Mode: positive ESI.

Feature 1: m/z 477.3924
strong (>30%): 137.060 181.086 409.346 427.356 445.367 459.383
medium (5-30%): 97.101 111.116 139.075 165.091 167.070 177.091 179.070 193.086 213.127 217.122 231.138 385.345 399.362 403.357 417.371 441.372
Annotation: Composition C30H53O4+; not identified further. Eluted at 716 s.
Annotated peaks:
- m/z 97.101 C7H13+
- m/z 111.116 C8H15+
- m/z 137.060 C8H9O2+
- m/z 139.075 C8H11O2+
- m/z 165.091 C10H13O2+
- m/z 167.070 C9H11O3+
- m/z 177.091 C11H13O2+
- m/z 179.070 C10H11O3+
- m/z 181.086 C10H13O3+
- m/z 193.086 C11H13O3+
- m/z 213.127 C15H17O+
- m/z 217.122 C14H17O2+
- m/z 231.138 C15H19O2+
- m/z 385.345 C27H45O+ (C3H8O3 lost)
- m/z 399.362 C28H47O+ (C2H6O3 lost)
- m/z 403.357 C27H47O2+ (C3H6O2 lost)
- m/z 409.346 C29H45O+ (CH8O3 lost)
- m/z 417.371 C28H49O2+ (C2H4O2 lost)
- m/z 427.356 C29H47O2+ (CH6O2 lost)
- m/z 441.372 C30H49O2+ (2 H2O lost)
- m/z 445.367 C29H49O3+ (CH4O lost)
- m/z 459.383 C30H51O3+ (H2O lost)

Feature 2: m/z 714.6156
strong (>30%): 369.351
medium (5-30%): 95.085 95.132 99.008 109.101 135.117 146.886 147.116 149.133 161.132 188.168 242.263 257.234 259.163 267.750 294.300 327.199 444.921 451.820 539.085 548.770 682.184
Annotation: Level 3: CE 22:6 | C49H76O2 | [M+NH4]+. Eluted at 1676 s.
Annotated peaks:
- m/z 95.085 C7H11+
- m/z 109.101 C8H13+
- m/z 135.117 C10H15+
- m/z 147.116 C11H15+
- m/z 149.133 C11H17+
- m/z 161.132 C12H17+
- m/z 369.351 C27H45+

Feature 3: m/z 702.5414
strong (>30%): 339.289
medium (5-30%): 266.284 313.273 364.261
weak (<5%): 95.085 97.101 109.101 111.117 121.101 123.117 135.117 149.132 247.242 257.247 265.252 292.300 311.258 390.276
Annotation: Composition C39H77NO7P+; not identified further. Likely class: Glycerophospholipids. Eluted at 1309 s.
Annotated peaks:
- m/z 266.284 C18H36N+
- m/z 313.273 C19H37O3+
- m/z 339.289 C21H39O3+
- m/z 390.276 C20H41NO4P+

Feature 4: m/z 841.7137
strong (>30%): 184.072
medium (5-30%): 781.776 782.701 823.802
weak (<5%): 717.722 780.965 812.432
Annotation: sphingomyelin; SM 44:2;O2; C49H97N2O6P; [M+H]+. Eluted at 1450 s.
Annotated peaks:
- m/z 184.072 C5H15NO4P+

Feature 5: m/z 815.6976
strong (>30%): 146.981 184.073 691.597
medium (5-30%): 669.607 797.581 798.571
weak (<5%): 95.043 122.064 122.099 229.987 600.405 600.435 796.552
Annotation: [M+H]+ of SM 42:1;O2, C47H95N2O6P. Eluted at 1441 s.
Annotated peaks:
- m/z 184.073 C5H15NO4P+
- m/z 691.597 C40H84O6P+ (C7H12N2 lost)

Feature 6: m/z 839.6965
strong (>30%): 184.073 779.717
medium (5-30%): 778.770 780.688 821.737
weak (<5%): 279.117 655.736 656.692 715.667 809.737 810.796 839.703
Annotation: Fragments are those of a sphingomyelin. Mass fits SM 44:3;O2, C49H95N2O6P, as [M+H]+. Eluted at 1403 s.
Annotated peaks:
- m/z 184.073 C5H15NO4P+
- m/z 839.703 C49H96N2O6P+ (precursor)

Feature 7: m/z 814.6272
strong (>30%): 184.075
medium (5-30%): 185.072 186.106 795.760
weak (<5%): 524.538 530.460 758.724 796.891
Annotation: [M+H]+ of PC 38:2, C46H88NO8P. Eluted at 1336 s.
Annotated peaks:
- m/z 184.075 C12H10NO+

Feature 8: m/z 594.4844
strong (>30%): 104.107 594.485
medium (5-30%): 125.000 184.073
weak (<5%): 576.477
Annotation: Composition C32H69NO6P+; not identified further. Likely class: Glycerophospholipids. Eluted at 1038 s.
Annotated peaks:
- m/z 104.107 C5H14NO+
- m/z 125.000 C2H6O4P+
- m/z 184.073 C5H15NO4P+
- m/z 594.485 C32H69NO6P+ (precursor)

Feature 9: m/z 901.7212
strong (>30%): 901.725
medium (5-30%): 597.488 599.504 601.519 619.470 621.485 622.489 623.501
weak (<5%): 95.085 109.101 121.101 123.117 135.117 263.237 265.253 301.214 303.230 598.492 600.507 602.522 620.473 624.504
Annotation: C57H98NaO6+; most likely C57H98O6 as [M+Na]+. No structure assigned. Eluted at 1616 s.
Annotated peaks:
- m/z 95.085 C7H11+
- m/z 109.101 C8H13+
- m/z 121.101 C9H13+
- m/z 123.117 C9H15+
- m/z 135.117 C10H15+
- m/z 263.237 C18H31O+
- m/z 265.253 C18H33O+
- m/z 597.488 C39H65O4+
- m/z 599.504 C39H67O4+
- m/z 901.725 C57H98NaO6+ (precursor)

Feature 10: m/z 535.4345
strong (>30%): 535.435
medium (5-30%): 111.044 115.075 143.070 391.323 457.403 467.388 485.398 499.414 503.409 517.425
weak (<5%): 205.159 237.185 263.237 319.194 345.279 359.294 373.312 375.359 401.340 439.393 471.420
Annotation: Tentative composition C33H59O5+. Eluted at 567 s.
Annotated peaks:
- m/z 111.044 C6H7O2+
- m/z 115.075 C6H11O2+
- m/z 143.070 C7H11O3+
- m/z 205.159 C14H21O+
- m/z 237.185 C15H25O2+
- m/z 263.237 C18H31O+
- m/z 345.279 C23H37O2+ (C10H22O3 lost)
- m/z 359.294 C24H39O2+ (C9H20O3 lost)
- m/z 401.340 C27H45O2+ (C6H14O3 lost)
- m/z 439.393 C31H51O+ (C2H8O4 lost)
- m/z 457.403 C31H53O2+ (C2H6O3 lost)
- m/z 467.388 C32H51O2+ (CH8O3 lost)
- m/z 471.420 C32H55O2+ (CH2O2 + H2O lost)
- m/z 485.398 C32H53O3+ (CH6O2 lost)
- m/z 499.414 C33H55O3+ (2 H2O lost)
- m/z 503.409 C32H55O4+ (CH4O lost)
- m/z 517.425 C33H57O4+ (H2O lost)
- m/z 535.435 C33H59O5+ (precursor)

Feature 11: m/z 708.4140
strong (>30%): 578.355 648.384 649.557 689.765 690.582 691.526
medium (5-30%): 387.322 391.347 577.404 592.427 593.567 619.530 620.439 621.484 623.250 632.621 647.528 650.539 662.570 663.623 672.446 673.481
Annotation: Not annotated. Eluted at 740 s.

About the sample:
Organism or sample type: Homo sapiens
Instrument: LTQ Velos ETD
Sample: method: LC-MS/MS lipidomics positive mode; material: blood plasma; clinical group: reference population, no known metabolic disease
Study: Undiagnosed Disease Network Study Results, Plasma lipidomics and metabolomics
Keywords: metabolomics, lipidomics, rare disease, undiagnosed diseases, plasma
